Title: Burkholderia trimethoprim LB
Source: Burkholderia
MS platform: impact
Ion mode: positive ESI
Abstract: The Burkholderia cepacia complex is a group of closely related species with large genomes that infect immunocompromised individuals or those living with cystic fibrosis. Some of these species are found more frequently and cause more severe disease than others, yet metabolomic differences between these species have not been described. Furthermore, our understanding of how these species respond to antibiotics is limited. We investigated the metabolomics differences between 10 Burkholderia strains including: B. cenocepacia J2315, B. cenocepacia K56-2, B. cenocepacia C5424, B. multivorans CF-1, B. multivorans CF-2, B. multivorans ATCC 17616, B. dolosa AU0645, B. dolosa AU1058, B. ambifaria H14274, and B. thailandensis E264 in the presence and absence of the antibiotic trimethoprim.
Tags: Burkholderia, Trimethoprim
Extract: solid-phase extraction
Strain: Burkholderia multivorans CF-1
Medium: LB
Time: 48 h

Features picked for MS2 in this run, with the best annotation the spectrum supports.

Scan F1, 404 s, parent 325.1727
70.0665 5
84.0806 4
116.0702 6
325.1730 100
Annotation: Likely formula C14H26N2O5 ([M+Na]+, ion C14H26N2NaO5+). Likely class: Carboxylic acids and derivatives. Another ion of the same compound would help confirm this.
Peaks: 84.0806: C5H10N+; 116.0702: C5H10NO2+; 325.1730: precursor

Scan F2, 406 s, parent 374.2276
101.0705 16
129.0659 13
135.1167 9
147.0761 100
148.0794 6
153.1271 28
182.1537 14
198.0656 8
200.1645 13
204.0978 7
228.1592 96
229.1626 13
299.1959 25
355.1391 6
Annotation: Likely formula C17H31N3O6 ([M+H]+, ion C17H32N3O6+).
Peaks: 101.0705: C4H9N2O+; 129.0659: C5H9N2O2+; 135.1167: C10H15+; 147.0761: C5H11N2O3+; 153.1271: C10H17O+; 182.1537: C11H20NO+; 198.0656: C11H8N3O+; 200.1645: C11H22NO2+; 204.0978: C7H14N3O4+; 228.1592: C12H22NO3+; 299.1959: C15H27N2O4+ (C2H5NO2 lost)
Chance of each structure for C17H31N3O6 [M+H]+: CCCCCCCC(O)CC(=O)NCC(=O)NC(C)C(=O)NCC(=O)O (in silico): 0.18; something else: 0.82

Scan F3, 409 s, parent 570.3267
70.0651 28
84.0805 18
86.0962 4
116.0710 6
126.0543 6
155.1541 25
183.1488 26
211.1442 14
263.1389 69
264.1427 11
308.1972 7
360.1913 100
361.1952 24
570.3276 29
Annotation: Likely formula C30H43N5O6 ([M+H]+, ion C30H44N5O6+). Likely class: Polypeptides.
Peaks: 70.0651: C4H8N+; 84.0805: C5H10N+; 86.0962: C5H12N+; 116.0710: C5H10NO2+; 126.0543: C6H8NO2+; 155.1541: C9H19N2+; 183.1488: C10H19N2O+; 211.1442: C11H19N2O2+; 263.1389: C14H19N2O3+; 308.1972: C16H26N3O3+; 360.1913: C19H26N3O4+; 570.3276: precursor
Chance of each structure for C30H43N5O6 [M+H]+: CC(C)CC(N)C(=O)N1CCCC1C(=O)N1CCCC1C(=O)N1CCCC1C(=O)NC(Cc1ccccc1)C(=O)O: 0.24; CCC(C)C(NC(=O)C1CCCN1)C(=O)N1CCCC1C(=O)N1CCCC1C(=O)NC(Cc1ccccc1)C(=O)O (in silico): 0.05; CCC(C)C(N)C(=O)N1CCCC1C(=O)N1CCCC1C(=O)N1CCCC1C(=O)NC(Cc1ccccc1)C(=O)O (in silico): 0.03; something else: 0.68

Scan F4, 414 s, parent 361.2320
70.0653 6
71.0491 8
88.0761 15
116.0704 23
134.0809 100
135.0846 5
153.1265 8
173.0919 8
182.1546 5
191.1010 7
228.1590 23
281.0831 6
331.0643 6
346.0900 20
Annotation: Likely formula C17H32N2O6 ([M+H]+, ion C17H33N2O6+).
Peaks: 70.0653: C4H8N+; 71.0491: C4H7O+; 88.0761: C4H10NO+; 116.0704: C5H10NO2+; 134.0809: C5H12NO3+; 153.1265: C10H17O+; 173.0919: C7H13N2O3+; 182.1546: C11H20NO+; 228.1590: C12H22NO3+

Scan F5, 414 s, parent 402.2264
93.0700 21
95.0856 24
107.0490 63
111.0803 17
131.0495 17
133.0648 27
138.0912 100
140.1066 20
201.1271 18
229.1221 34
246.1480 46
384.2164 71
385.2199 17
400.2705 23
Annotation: Composition C23H32NO5+; not identified further.
Peaks: 93.0700: C7H9+; 95.0856: C7H11+; 107.0490: C7H7O+; 111.0803: C7H11O+; 131.0495: C9H7O+; 133.0648: C9H9O+; 138.0912: C8H12NO+; 140.1066: C8H14NO+; 201.1271: C14H17O+; 229.1221: C15H17O2+; 246.1480: C15H20NO2+; 384.2164: C23H30NO4+ (H2O lost)

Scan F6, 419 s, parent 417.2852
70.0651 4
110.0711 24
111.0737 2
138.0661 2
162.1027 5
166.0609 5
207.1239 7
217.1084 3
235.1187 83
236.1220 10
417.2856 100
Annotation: Composition C23H37N4O3+; not identified further.
Peaks: 70.0651: C4H8N+; 110.0711: C5H8N3+; 162.1027: C9H12N3+; 166.0609: C7H8N3O2+; 207.1239: C10H15N4O+; 235.1187: C11H15N4O2+; 417.2856: precursor
Chance of each structure for C23H38N4O4 [M+H-H2O]+: CCCCCCCCCCCC(=O)NC(Cc1cnc[nH]1)C(=O)N1CCCC1C(=O)O (in silico): 0.23; something else: 0.77

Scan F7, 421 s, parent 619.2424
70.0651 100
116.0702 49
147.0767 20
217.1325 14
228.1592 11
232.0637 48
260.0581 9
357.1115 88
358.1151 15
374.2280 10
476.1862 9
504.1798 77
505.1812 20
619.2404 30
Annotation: Likely formula C29H38N4O9S ([M+H]+, ion C29H39N4O9S+). Likely class: Carboxylic acids and derivatives.
Peaks: 70.0651: C4H8N+; 116.0702: C5H10NO2+; 147.0767: C5H11N2O3+; 217.1325: C13H17N2O+; 228.1592: C12H22NO3+; 232.0637: C9H14NO4S+; 260.0581: C10H14NO5S+; 357.1115: C15H21N2O6S+; 374.2280: C17H32N3O6+; 504.1798: C24H30N3O7S+; 619.2404: precursor

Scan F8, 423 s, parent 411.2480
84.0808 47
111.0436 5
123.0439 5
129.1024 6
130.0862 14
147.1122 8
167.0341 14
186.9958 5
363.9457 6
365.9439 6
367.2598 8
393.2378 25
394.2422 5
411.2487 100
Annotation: Likely formula C21H34N2O6 ([M+H]+, ion C21H35N2O6+). Likely class: Carboxylic acids and derivatives.
Peaks: 84.0808: C5H10N+; 111.0436: C6H7O2+; 123.0439: C7H7O2+; 129.1024: C6H13N2O+; 130.0862: C6H12NO2+; 147.1122: C6H15N2O2+; 167.0341: C8H7O4+; 367.2598: C20H35N2O4+ (CO2 lost); 393.2378: C21H33N2O5+ (H2O lost); 411.2487: precursor

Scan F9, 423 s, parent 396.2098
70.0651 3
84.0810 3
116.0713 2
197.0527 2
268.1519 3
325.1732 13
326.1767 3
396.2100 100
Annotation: Likely formula C17H31N3O6 ([M+Na]+, ion C17H31N3NaO6+).
Peaks: 70.0651: C4H8N+; 84.0810: C5H10N+; 116.0713: C5H10NO2+; 197.0527: C6H10N2NaO4+; 268.1519: C12H23NNaO4+; 325.1732: C14H26N2NaO5+ (C3H5NO lost); 396.2100: precursor

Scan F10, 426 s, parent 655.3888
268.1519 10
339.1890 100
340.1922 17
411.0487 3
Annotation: Composition C30H56N4NaO10+; not identified further.
Peaks: 268.1519: C12H23NNaO4+; 339.1890: C15H28N2NaO5+

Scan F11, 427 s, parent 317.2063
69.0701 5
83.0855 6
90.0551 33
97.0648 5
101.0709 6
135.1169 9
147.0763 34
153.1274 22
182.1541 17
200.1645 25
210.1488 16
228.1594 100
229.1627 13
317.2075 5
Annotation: Composition C15H29N2O5+; not identified further.
Peaks: 69.0701: C5H9+; 83.0855: C6H11+; 90.0551: C3H8NO2+; 97.0648: C6H9O+; 101.0709: C4H9N2O+; 135.1169: C10H15+; 147.0763: C5H11N2O3+; 153.1274: C10H17O+; 182.1541: C11H20NO+; 200.1645: C11H22NO2+; 210.1488: C12H20NO2+; 228.1594: C12H22NO3+ (C3H7NO2 lost); 317.2075: precursor

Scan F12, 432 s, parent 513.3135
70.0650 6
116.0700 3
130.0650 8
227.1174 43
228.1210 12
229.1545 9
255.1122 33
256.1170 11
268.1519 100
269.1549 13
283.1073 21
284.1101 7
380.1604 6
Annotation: Composition C24H46N2NaO8+; not identified further. Another ion of the same compound would help confirm this.
Peaks: 70.0650: C4H8N+; 130.0650: C9H8N+; 227.1174: C14H15N2O+; 229.1545: C11H21N2O3+; 255.1122: C15H15N2O2+; 268.1519: C12H23NNaO4+

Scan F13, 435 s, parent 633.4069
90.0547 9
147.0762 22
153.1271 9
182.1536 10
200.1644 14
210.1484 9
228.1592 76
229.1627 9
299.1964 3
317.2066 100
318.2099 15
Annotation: Composition C30H57N4O10+; not identified further.
Peaks: 90.0547: C3H8NO2+; 147.0762: C5H11N2O3+; 153.1271: C10H17O+; 182.1536: C11H20NO+; 200.1644: C11H22NO2+; 210.1484: C12H20NO2+; 228.1592: C12H22NO3+; 317.2066: C15H29N2O5+

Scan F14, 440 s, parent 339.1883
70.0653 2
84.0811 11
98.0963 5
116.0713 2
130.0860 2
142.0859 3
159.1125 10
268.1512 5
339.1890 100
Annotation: Likely formula C15H28N2O5 ([M+Na]+, ion C15H28N2NaO5+). Likely class: Carboxylic acids and derivatives. Another ion of the same compound would help confirm this.
Peaks: 70.0653: C4H8N+; 84.0811: C5H10N+; 98.0963: C6H12N+; 116.0713: C5H10NO2+; 130.0860: C6H12NO2+; 142.0859: C7H12NO2+; 159.1125: C7H15N2O2+; 268.1512: C12H23NNaO4+ (C3H5NO lost); 339.1890: precursor

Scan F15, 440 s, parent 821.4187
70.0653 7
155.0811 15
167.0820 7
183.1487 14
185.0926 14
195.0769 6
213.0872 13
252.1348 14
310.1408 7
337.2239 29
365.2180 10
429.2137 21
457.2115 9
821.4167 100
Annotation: Likely formula C41H56N8O10 ([M+H]+, ion C41H57N8O10+).
Peaks: 70.0653: C4H8N+; 155.0811: C7H11N2O2+; 167.0820: C8H11N2O2+; 183.1487: C10H19N2O+; 185.0926: C8H13N2O3+; 195.0769: C9H11N2O3+; 252.1348: C12H18N3O3+; 310.1408: C15H16N7O+; 337.2239: C17H29N4O3+; 457.2115: C28H29N2O4+; 821.4167: precursor

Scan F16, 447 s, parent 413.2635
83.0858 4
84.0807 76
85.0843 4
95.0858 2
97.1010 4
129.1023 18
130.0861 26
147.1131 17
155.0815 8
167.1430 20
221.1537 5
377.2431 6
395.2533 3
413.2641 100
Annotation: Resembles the [M+H]+ spectrum of FA 12:1 amide of lysine (m/z 327.2642); the precursor differs by +C3H2O3. Formula C21H36N2O6, [M+H]+. The link is tentative.
Peaks: 83.0858: C6H11+; 84.0807: C5H10N+; 95.0858: C7H11+; 97.1010: C7H13+; 129.1023: C6H13N2O+; 130.0861: C6H12NO2+; 147.1131: C6H15N2O2+; 377.2431: C21H33N2O4+ (2 H2O lost); 395.2533: C21H35N2O5+ (H2O lost); 413.2641: precursor

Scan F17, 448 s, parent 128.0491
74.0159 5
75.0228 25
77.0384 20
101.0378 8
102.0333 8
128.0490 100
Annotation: Composition C9H6N+; not identified further.
Peaks: 101.0378: C8H5+ (HCN lost); 102.0333: C7H4N+ (C2H2 lost); 128.0490: precursor

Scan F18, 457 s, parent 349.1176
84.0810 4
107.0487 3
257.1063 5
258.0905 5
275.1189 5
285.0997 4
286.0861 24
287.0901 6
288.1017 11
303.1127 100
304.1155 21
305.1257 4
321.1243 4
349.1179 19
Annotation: Likely formula C20H16N2O4 ([M+H]+, ion C20H17N2O4+).
Peaks: 257.1063: C18H13N2+ (C2H4O4 lost); 258.0905: C18H12NO+ (C2H5NO3 lost); 286.0861: C19H12NO2+ (CH5NO2 lost); 288.1017: C19H14NO2+ (CH3NO2 lost); 303.1127: C19H15N2O2+ (CH2O2 lost); 349.1179: precursor

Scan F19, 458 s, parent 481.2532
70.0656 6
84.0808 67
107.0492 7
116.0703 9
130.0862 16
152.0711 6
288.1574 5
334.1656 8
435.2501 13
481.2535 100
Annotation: Ion C24H37N2O8+; neutral C24H36N2O8, RDBE 8; structure open.
Peaks: 70.0656: C4H8N+; 84.0808: C5H10N+; 107.0492: C7H7O+; 116.0703: C5H10NO2+; 130.0862: C6H12NO2+; 152.0711: C8H10NO2+; 334.1656: C18H24NO5+; 435.2501: C23H35N2O6+ (CH2O2 lost); 481.2535: precursor

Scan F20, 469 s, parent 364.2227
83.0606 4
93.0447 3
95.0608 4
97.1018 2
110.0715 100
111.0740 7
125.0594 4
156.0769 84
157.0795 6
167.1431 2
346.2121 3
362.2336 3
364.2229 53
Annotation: Formula C19H29N3O4 ([M+H]+), rings plus double bonds: 7. No structure assigned.
Peaks: 95.0608: C5H7N2+; 110.0715: C5H8N3+; 156.0769: C6H10N3O2+; 364.2229: precursor

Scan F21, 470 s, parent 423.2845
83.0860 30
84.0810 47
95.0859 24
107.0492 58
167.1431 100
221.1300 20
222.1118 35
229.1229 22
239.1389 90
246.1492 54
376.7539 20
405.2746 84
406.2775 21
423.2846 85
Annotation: Likely formula C23H38N2O5 ([M+H]+, ion C23H39N2O5+).
Peaks: 83.0860: C6H11+; 84.0810: C5H10N+; 95.0859: C7H11+; 107.0492: C7H7O+; 167.1431: C11H19O+; 222.1118: C12H16NO3+; 229.1229: C15H17O2+; 239.1389: C12H19N2O3+; 246.1492: C15H20NO2+; 405.2746: C23H37N2O4+ (H2O lost); 423.2846: precursor

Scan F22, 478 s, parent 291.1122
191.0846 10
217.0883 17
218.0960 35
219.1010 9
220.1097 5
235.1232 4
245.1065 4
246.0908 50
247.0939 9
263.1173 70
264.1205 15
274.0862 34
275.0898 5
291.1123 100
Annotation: Likely formula C18H14N2O2 ([M+H]+, ion C18H15N2O2+).
Peaks: 191.0846: C15H11+; 217.0883: C16H11N+•; 218.0960: C16H12N+ (C2H3NO2 lost); 235.1232: C16H15N2+ (C2O2 lost); 245.1065: C17H13N2+ (CH2O2 lost); 246.0908: C17H12NO+ (CH3NO lost); 263.1173: C17H15N2O+ (CO lost); 274.0862: C18H12NO2+ (NH3 lost); 291.1123: precursor

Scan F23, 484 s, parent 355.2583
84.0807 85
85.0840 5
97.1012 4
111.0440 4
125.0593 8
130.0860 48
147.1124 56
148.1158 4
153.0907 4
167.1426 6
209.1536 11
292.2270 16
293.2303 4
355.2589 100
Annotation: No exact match. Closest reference: FA 11:1 amide of lysine ([M+H]+ 313.2486), shifted by +42.0106 (+C2H2O). So [M+H]+ of C19H34N2O4. The link is tentative.
Peaks: 84.0807: C5H10N+; 97.1012: C7H13+; 130.0860: C6H12NO2+; 147.1124: C6H15N2O2+; 292.2270: C18H30NO2+ (CH5NO2 lost); 355.2589: precursor

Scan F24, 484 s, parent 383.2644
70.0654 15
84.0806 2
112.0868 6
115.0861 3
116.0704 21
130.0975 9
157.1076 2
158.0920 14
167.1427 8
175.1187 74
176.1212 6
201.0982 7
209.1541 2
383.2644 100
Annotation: Likely formula C19H34N4O4 ([M+H]+, ion C19H35N4O4+).
Peaks: 70.0654: C4H8N+; 112.0868: C5H10N3+; 115.0861: C5H11N2O+; 116.0704: C5H10NO2+; 130.0975: C5H12N3O+; 158.0920: C6H12N3O2+; 167.1427: C11H19O+; 175.1187: C6H15N4O2+; 201.0982: C7H13N4O3+; 383.2644: precursor

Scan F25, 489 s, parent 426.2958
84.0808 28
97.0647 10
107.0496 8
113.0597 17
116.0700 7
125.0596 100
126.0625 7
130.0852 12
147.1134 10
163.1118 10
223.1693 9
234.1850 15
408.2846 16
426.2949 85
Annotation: Ion formula probably C22H40N3O5+.
Peaks: 84.0808: C5H10N+; 97.0647: C6H9O+; 107.0496: C7H7O+; 113.0597: C6H9O2+; 116.0700: C5H10NO2+; 125.0596: C7H9O2+; 130.0852: C6H12NO2+; 147.1134: C6H15N2O2+; 163.1118: C11H15O+; 223.1693: C14H23O2+; 234.1850: C15H24NO+; 408.2846: C22H38N3O4+ (H2O lost); 426.2949: precursor

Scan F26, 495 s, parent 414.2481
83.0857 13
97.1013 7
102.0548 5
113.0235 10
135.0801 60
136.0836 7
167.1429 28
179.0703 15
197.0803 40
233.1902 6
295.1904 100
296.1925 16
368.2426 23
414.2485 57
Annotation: Likely formula C21H35NO7 ([M+H]+, ion C21H36NO7+).
Peaks: 83.0857: C6H11+; 97.1013: C7H13+; 102.0548: C4H8NO2+; 113.0235: C5H5O3+; 135.0801: C9H11O+; 167.1429: C11H19O+; 179.0703: C10H11O3+; 197.0803: C10H13O4+; 233.1902: C16H25O+; 295.1904: C17H27O4+; 368.2426: C20H34NO5+ (CH2O2 lost); 414.2485: precursor

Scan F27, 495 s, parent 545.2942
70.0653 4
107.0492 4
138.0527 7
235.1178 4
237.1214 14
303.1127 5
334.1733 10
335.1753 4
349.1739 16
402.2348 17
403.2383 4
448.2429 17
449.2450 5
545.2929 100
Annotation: Likely formula C26H42N4O7 ([M+Na]+, ion C26H42N4NaO7+).
Peaks: 70.0653: C4H8N+; 107.0492: C7H7O+; 138.0527: C5H9NNaO2+; 237.1214: C10H18N2NaO3+; 334.1733: C15H25N3NaO4+; 349.1739: C16H26N2NaO5+; 402.2348: C20H33N3NaO4+; 545.2929: precursor

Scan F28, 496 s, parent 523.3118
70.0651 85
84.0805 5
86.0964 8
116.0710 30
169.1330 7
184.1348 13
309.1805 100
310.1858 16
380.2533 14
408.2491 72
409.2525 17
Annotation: Likely formula C26H42N4O7 ([M+H]+, ion C26H43N4O7+).
Peaks: 70.0651: C4H8N+; 84.0805: C5H10N+; 86.0964: C5H12N+; 116.0710: C5H10NO2+; 169.1330: C9H17N2O+; 309.1805: C16H25N2O4+; 380.2533: C20H34N3O4+; 408.2491: C21H34N3O5+

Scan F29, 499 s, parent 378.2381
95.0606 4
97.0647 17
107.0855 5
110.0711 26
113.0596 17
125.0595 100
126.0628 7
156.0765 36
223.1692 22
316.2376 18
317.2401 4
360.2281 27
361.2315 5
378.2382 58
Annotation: Likely formula C20H31N3O4 ([M+H]+, ion C20H32N3O4+). Likely class: Carboxylic acids and derivatives.
Peaks: 97.0647: C6H9O+; 107.0855: C8H11+; 110.0711: C5H8N3+; 113.0596: C6H9O2+; 125.0595: C7H9O2+; 156.0765: C6H10N3O2+; 223.1692: C14H23O2+; 316.2376: C19H30N3O+ (CH2O3 lost); 360.2281: C20H30N3O3+ (H2O lost); 378.2382: precursor

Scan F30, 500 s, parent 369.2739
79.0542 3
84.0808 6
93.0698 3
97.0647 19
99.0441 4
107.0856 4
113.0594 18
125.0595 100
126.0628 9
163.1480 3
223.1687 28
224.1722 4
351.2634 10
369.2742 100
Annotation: Likely formula C20H36N2O4 ([M+H]+, ion C20H37N2O4+).
Peaks: 84.0808: C5H10N+; 97.0647: C6H9O+; 107.0856: C8H11+; 113.0594: C6H9O2+; 125.0595: C7H9O2+; 223.1687: C14H23O2+; 351.2634: C20H35N2O3+ (H2O lost); 369.2742: precursor

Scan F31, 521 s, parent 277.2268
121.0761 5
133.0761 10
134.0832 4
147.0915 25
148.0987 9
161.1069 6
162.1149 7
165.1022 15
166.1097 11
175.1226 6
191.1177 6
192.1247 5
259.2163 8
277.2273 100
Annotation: Composition C17H29N2O+; not identified further.
Peaks: 121.0761: C7H9N2+; 133.0761: C8H9N2+; 134.0832: C8H10N2+•; 147.0915: C9H11N2+; 148.0987: C9H12N2+•; 161.1069: C10H13N2+; 162.1149: C10H14N2+•; 165.1022: C9H13N2O+; 166.1097: C9H14N2O+•; 175.1226: C11H15N2+; 191.1177: C11H15N2O+ (C6H14 lost); 192.1247: C11H16N2O+•; 259.2163: C17H27N2+ (H2O lost); 277.2273: precursor

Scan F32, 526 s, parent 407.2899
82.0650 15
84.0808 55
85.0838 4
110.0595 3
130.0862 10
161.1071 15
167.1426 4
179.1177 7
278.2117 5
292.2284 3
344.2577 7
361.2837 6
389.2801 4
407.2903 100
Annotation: Likely formula C23H38N2O4 ([M+H]+, ion C23H39N2O4+).
Peaks: 82.0650: C5H8N+; 84.0808: C5H10N+; 110.0595: C6H8NO+; 130.0862: C6H12NO2+; 161.1071: C10H13N2+; 167.1426: C11H19O+; 179.1177: C10H15N2O+; 278.2117: C17H28NO2+; 344.2577: C22H34NO2+ (CH5NO2 lost); 361.2837: C22H37N2O2+ (CH2O2 lost); 389.2801: C23H37N2O3+ (H2O lost); 407.2903: precursor

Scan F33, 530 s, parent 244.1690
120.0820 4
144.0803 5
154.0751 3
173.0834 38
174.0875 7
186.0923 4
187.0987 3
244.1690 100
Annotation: Likely formula C16H21NO ([M+H]+, ion C16H22NO+).
Peaks: 144.0803: C10H10N+; 173.0834: C11H11NO+•; 244.1690: precursor
Chance of each structure for C16H21NO [M+H]+: 2-hexyl-1-methylquinolin-4-one, CCCCCCc1cc(=O)c2ccccc2n1C: 0.17; 3-hexyl-2-methyl-1H-quinolin-4-one, CCCCCCc1c(C)[nH]c2ccccc2c1=O: 0.06; 2-hexyl-3-methyl-1H-quinolin-4-one, CCCCCCc1[nH]c2ccccc2c(=O)c1C (in silico): 0.06; something else: 0.71
